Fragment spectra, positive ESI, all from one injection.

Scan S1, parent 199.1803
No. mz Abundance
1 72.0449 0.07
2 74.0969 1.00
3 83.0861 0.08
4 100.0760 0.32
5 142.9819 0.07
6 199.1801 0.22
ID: Ion C11H23N2O+, likely [M+H]+ of C11H22N2O; structure open. Class: Organic carbonic acids and derivatives. Confidence 0.95. tR 153 s.
Peaks: 72.0449: C3H6NO+; 74.0969: C4H12N+; 83.0861: C6H11+; 100.0760: C5H10NO+; 199.1801: C11H23N2O+ precursor
Ranked candidates for C11H22N2O [M+H]+: 20% 3-cyclohexyl-1,1-diethylurea, CCN(CC)C(=O)NC1CCCCC1; 80% none of these

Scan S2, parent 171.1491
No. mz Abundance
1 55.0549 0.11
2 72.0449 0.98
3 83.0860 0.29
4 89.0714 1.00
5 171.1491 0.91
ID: Ion C9H19N2O+, likely [M+H]+ of C9H18N2O; structure open. Confidence 0.91. tR 154 s.
Peaks: 55.0549: C4H7+; 72.0449: C3H6NO+; 83.0860: C6H11+; 89.0714: C3H9N2O+; 171.1491: C9H19N2O+ precursor
Ranked candidates for C9H18N2O [M+H]+: 28% 3-Cyclohexyl-1,1-dimethylurea, CN(C)C(=O)NC1CCCCC1; 72% none of these

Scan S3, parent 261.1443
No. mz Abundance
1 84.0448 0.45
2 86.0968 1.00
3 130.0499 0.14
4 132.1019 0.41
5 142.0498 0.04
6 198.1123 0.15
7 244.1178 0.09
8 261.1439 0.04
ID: [M+H]+ of gamma-Glutamylleucine (C11H20N2O5); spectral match. CC(C)CC(NC(=O)CCC(N)C(=O)O)C(=O)O Stereochemistry is not determined. Class: Organic acids and derivatives / Carboxylic acids and derivatives. tR 156 s.
Peaks: 84.0448: C4H6NO+; 86.0968: C5H12N+; 130.0499: C5H8NO3+; 132.1019: C6H14NO2+; 142.0498: C6H8NO3+; 198.1123: C10H16NO3+; 244.1178: C11H18NO5+; 261.1439: C11H21N2O5+ precursor

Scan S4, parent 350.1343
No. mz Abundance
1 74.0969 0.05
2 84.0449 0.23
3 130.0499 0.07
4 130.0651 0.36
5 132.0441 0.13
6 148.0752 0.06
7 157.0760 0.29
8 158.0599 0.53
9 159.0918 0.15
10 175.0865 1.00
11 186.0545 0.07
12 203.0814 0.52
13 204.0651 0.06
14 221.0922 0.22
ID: Ion C16H20N3O6+, likely [M+H]+ of C16H19N3O6; structure open. Class: Carboxylic acids and derivatives. Confidence 0.98. tR 157 s.
Peaks: 74.0969: C4H12N+; 84.0449: C4H6NO+; 130.0499: C5H8NO3+; 130.0651: C9H8N+; 132.0441: C8H6NO+; 148.0752: C9H10NO+; 157.0760: C10H9N2+; 158.0599: C10H8NO+; 159.0918: C10H11N2+; 175.0865: C10H11N2O+; 186.0545: C11H8NO2+; 203.0814: C11H11N2O2+; 204.0651: C11H10NO3+; 221.0922: C11H13N2O3+
Ranked candidates for C16H19N3O6 [M+H]+: 14% NC(CCC(=O)NC(CC1C(=O)Nc2ccccc21)C(=O)O)C(=O)O (in silico); 86% none of these

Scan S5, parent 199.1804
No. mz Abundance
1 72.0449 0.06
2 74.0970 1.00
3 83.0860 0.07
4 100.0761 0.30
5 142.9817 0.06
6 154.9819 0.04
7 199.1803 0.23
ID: Ion C11H23N2O+, likely [M+H]+ of C11H22N2O; structure open. Class: Organic carbonic acids and derivatives. Confidence 0.96. tR 158 s.
Peaks: 72.0449: C3H6NO+; 74.0970: C4H12N+; 83.0860: C6H11+; 100.0761: C5H10NO+; 199.1803: C11H23N2O+ precursor
Ranked candidates for C11H22N2O [M+H]+: 20% 3-cyclohexyl-1,1-diethylurea, CCN(CC)C(=O)NC1CCCCC1; 80% none of these

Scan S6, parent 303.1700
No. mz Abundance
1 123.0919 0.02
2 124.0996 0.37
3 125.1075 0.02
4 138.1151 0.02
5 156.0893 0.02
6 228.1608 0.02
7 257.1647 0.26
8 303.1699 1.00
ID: Ion formula C17H23N2O3+; adduct and structure open. Confidence 0.98. tR 159 s.
Peaks: 123.0919: C7H11N2+; 125.1075: C7H13N2+; 257.1647: C16H21N2O+; 303.1699: C17H23N2O3+ precursor

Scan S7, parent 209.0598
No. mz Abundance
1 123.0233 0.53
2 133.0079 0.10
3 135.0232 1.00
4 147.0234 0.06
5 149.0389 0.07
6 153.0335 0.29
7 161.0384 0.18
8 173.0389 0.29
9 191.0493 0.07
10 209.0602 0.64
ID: Formula only (level 4): ion C14H9O2+; adduct uncertain. tR 159 s.

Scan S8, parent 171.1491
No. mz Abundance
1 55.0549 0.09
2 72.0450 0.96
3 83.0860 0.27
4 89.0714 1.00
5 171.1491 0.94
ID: Ion C9H19N2O+, likely [M+H]+ of C9H18N2O; structure open. Confidence 0.90. tR 160 s.
Peaks: 55.0549: C4H7+; 72.0450: C3H6NO+; 83.0860: C6H11+; 89.0714: C3H9N2O+; 171.1491: C9H19N2O+ precursor
Ranked candidates for C9H18N2O [M+H]+: 28% 3-Cyclohexyl-1,1-dimethylurea, CN(C)C(=O)NC1CCCCC1; 72% none of these

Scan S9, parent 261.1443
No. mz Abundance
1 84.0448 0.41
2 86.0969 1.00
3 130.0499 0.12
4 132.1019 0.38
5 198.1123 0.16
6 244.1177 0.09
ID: gamma-Glutamylleucine, C11H20N2O5, [M+H]+, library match (level 2). SMILES O=C(O)C(N)CCC(=O)NC(CC(C)C)C(=O)O A positional isomer or stereoisomer could give the same spectrum. tR 161 s.
Peaks: 84.0448: C4H6NO+; 86.0969: C5H12N+; 130.0499: C5H8NO3+; 132.1019: C6H14NO2+; 198.1123: C10H16NO3+; 244.1177: C11H18NO5+

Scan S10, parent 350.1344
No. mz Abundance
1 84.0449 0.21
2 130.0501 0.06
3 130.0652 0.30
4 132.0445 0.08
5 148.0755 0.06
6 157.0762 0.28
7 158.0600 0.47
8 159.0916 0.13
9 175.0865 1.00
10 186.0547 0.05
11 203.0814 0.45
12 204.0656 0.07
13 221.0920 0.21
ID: Ion C16H20N3O6+, likely [M+H]+ of C16H19N3O6; structure open. Class: Carboxylic acids and derivatives. Confidence 0.98. tR 162 s.
Peaks: 84.0449: C4H6NO+; 130.0501: C5H8NO3+; 130.0652: C9H8N+; 132.0445: C8H6NO+; 148.0755: C9H10NO+; 157.0762: C10H9N2+; 158.0600: C10H8NO+; 159.0916: C10H11N2+; 175.0865: C10H11N2O+; 186.0547: C11H8NO2+; 203.0814: C11H11N2O2+; 204.0656: C11H10NO3+; 221.0920: C11H13N2O3+
Ranked candidates for C16H19N3O6 [M+H]+: 14% NC(CCC(=O)NC(CC1C(=O)Nc2ccccc21)C(=O)O)C(=O)O (in silico); 86% none of these

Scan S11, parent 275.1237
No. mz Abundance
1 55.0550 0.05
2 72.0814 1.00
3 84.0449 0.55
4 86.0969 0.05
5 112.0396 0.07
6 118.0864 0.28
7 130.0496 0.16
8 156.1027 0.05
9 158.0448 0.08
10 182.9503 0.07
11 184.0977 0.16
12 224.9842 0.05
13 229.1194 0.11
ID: Level 3: related to the [M+H]+ ion of Pyroglutamylvaline, CC(C)C(NC(=O)C1CCC(=O)N1)C(=O)O, with +CH2O2 (+46.0055 Da). Formula C11H18N2O6, [M+H]+. The formula is firmer than the structure. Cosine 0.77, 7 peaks. tR 163 s.
Peaks: 55.0550: C4H7+; 72.0814: C4H10N+; 84.0449: C4H6NO+; 86.0969: C5H12N+; 118.0864: C5H12NO2+; 130.0496: C5H8NO3+; 184.0977: C9H14NO3+; 229.1194: C10H17N2O4+

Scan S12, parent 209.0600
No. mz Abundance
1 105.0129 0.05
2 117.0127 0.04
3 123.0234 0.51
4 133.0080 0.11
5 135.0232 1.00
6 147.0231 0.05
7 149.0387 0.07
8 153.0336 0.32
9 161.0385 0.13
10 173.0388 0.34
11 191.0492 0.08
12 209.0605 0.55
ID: Precursor ion composition C14H9O2+; no structure assigned. tR 165 s.

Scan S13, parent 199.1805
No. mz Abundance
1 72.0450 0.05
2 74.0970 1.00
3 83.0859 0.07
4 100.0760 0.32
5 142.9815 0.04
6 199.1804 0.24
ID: Ion C11H23N2O+, likely [M+H]+ of C11H22N2O; structure open. Class: Organic carbonic acids and derivatives. Confidence 0.96. tR 165 s.
Peaks: 72.0450: C3H6NO+; 74.0970: C4H12N+; 83.0859: C6H11+; 100.0760: C5H10NO+; 199.1804: C11H23N2O+ precursor
Ranked candidates for C11H22N2O [M+H]+: 20% 3-cyclohexyl-1,1-diethylurea, CCN(CC)C(=O)NC1CCCCC1; 80% none of these

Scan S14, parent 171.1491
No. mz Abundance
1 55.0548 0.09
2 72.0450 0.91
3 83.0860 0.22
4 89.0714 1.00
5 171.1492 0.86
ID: Ion C9H19N2O+, likely [M+H]+ of C9H18N2O; structure open. Confidence 0.90. tR 165 s.
Peaks: 55.0548: C4H7+; 72.0450: C3H6NO+; 83.0860: C6H11+; 89.0714: C3H9N2O+; 171.1492: C9H19N2O+ precursor
Ranked candidates for C9H18N2O [M+H]+: 28% 3-Cyclohexyl-1,1-dimethylurea, CN(C)C(=O)NC1CCCCC1; 72% none of these

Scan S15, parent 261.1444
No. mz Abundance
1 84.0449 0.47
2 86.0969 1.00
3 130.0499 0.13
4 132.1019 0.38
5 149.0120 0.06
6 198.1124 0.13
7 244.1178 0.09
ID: gamma-Glutamylleucine, C11H20N2O5, [M+H]+, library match (level 2). SMILES CC(C)CC(NC(=O)CCC(N)C(=O)O)C(=O)O Regioisomers cannot be ruled out by MS2. Class: Organic acids and derivatives / Carboxylic acids and derivatives. tR 167 s.
Peaks: 84.0449: C4H6NO+; 86.0969: C5H12N+; 130.0499: C5H8NO3+; 132.1019: C6H14NO2+; 198.1124: C10H16NO3+; 244.1178: C11H18NO5+

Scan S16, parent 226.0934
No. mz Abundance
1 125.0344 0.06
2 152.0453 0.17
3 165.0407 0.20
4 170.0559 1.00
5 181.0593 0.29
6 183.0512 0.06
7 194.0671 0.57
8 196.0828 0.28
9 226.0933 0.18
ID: Ion C8H12N5O3+, likely [M+H]+ of C8H11N5O3; structure open. Class: Imidazopyrimidines. Confidence 0.98. tR 170 s.
Peaks: 125.0344: C5H5N2O2+; 152.0453: C6H6N3O2+; 165.0407: C6H5N4O2+; 170.0559: C6H8N3O3+; 181.0593: C6H7N5O2+•; 183.0512: C6H7N4O3+; 194.0671: C7H8N5O2+; 196.0828: C7H10N5O2+; 226.0933: C8H12N5O3+ precursor

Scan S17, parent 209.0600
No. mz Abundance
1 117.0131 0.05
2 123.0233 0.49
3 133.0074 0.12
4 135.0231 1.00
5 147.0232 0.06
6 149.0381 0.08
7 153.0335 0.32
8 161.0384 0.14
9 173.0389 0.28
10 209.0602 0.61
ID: Level 4: C14H9O2+. tR 170 s.

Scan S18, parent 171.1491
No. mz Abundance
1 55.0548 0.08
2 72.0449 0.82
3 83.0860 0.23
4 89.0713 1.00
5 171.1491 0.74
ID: Ion C9H19N2O+, likely [M+H]+ of C9H18N2O; structure open. Confidence 0.90. tR 171 s.
Peaks: 55.0548: C4H7+; 72.0449: C3H6NO+; 83.0860: C6H11+; 89.0713: C3H9N2O+; 171.1491: C9H19N2O+ precursor
Ranked candidates for C9H18N2O [M+H]+: 28% 3-Cyclohexyl-1,1-dimethylurea, CN(C)C(=O)NC1CCCCC1; 72% none of these

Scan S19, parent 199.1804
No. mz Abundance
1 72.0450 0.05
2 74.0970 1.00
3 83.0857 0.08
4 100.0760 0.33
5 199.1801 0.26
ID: Ion C11H23N2O+, likely [M+H]+ of C11H22N2O; structure open. Class: Organic carbonic acids and derivatives. Confidence 0.95. tR 171 s.
Peaks: 72.0450: C3H6NO+; 74.0970: C4H12N+; 83.0857: C6H11+; 100.0760: C5H10NO+; 199.1801: C11H23N2O+ precursor
Ranked candidates for C11H22N2O [M+H]+: 20% 3-cyclohexyl-1,1-diethylurea, CCN(CC)C(=O)NC1CCCCC1; 80% none of these

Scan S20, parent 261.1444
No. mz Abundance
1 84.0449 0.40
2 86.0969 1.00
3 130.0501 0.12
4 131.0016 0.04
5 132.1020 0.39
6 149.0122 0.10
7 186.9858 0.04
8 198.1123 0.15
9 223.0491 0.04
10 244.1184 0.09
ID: Neutral formula C11H20N2O5 ([M+H]+); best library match gamma-Glutamylleucine, SMILES CC(C)CC(NC(=O)CCC(N)C(=O)O)C(=O)O. A positional isomer or stereoisomer could give the same spectrum. tR 173 s.
Peaks: 84.0449: C4H6NO+; 86.0969: C5H12N+; 130.0501: C5H8NO3+; 132.1020: C6H14NO2+; 198.1123: C10H16NO3+; 244.1184: C11H18NO5+

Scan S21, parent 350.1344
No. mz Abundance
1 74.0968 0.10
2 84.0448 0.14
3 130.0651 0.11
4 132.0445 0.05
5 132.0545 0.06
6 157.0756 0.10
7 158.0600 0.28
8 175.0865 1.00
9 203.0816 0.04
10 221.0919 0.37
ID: Ion C16H20N3O6+, likely [M+H]+ of C16H19N3O6; structure open. Class: Carboxylic acids and derivatives. Confidence 0.94. tR 175 s.
Peaks: 74.0968: C4H12N+; 84.0448: C4H6NO+; 130.0651: C9H8N+; 132.0445: C8H6NO+; 157.0756: C10H9N2+; 158.0600: C10H8NO+; 175.0865: C10H11N2O+; 203.0816: C11H11N2O2+; 221.0919: C11H13N2O3+
Ranked candidates for C16H19N3O6 [M+H]+: 14% NC(CCC(=O)NC(CC1C(=O)Nc2ccccc21)C(=O)O)C(=O)O (in silico); 86% none of these

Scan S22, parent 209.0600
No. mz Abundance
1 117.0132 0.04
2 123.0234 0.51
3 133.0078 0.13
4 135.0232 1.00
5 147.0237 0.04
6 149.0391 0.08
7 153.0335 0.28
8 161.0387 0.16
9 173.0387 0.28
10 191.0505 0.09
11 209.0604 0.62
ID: Precursor ion composition C14H9O2+; no structure assigned. tR 176 s.

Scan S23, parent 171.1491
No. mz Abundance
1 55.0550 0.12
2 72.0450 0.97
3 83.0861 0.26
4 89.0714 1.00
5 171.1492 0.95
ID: Ion C9H19N2O+, likely [M+H]+ of C9H18N2O; structure open. Confidence 0.90. tR 176 s.
Peaks: 55.0550: C4H7+; 72.0450: C3H6NO+; 83.0861: C6H11+; 89.0714: C3H9N2O+; 171.1492: C9H19N2O+ precursor
Ranked candidates for C9H18N2O [M+H]+: 28% 3-Cyclohexyl-1,1-dimethylurea, CN(C)C(=O)NC1CCCCC1; 72% none of these

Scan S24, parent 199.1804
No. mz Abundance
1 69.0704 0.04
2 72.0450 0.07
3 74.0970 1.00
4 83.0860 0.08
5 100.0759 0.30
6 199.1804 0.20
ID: Ion C11H23N2O+, likely [M+H]+ of C11H22N2O; structure open. Class: Organic carbonic acids and derivatives. Confidence 0.96. tR 176 s.
Peaks: 69.0704: C5H9+; 72.0450: C3H6NO+; 74.0970: C4H12N+; 83.0860: C6H11+; 100.0759: C5H10NO+; 199.1804: C11H23N2O+ precursor
Ranked candidates for C11H22N2O [M+H]+: 20% 3-cyclohexyl-1,1-diethylurea, CCN(CC)C(=O)NC1CCCCC1; 80% none of these

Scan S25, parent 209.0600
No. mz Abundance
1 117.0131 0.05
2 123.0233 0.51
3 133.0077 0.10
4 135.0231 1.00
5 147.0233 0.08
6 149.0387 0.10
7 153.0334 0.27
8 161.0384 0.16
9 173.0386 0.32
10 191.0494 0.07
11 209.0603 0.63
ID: Formula only (level 4): ion C14H9O2+; adduct uncertain. tR 182 s.

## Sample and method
Organism: Synechococcus elongatus
Instrument: Q Exactive HF
Preparation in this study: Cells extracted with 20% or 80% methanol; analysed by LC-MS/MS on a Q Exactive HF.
Sample metadata: genotype: wild type; strain: PCC 7942; extract: 80% methanol
Study: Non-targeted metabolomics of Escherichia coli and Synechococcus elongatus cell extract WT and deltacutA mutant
Tags: CutA, PII-like
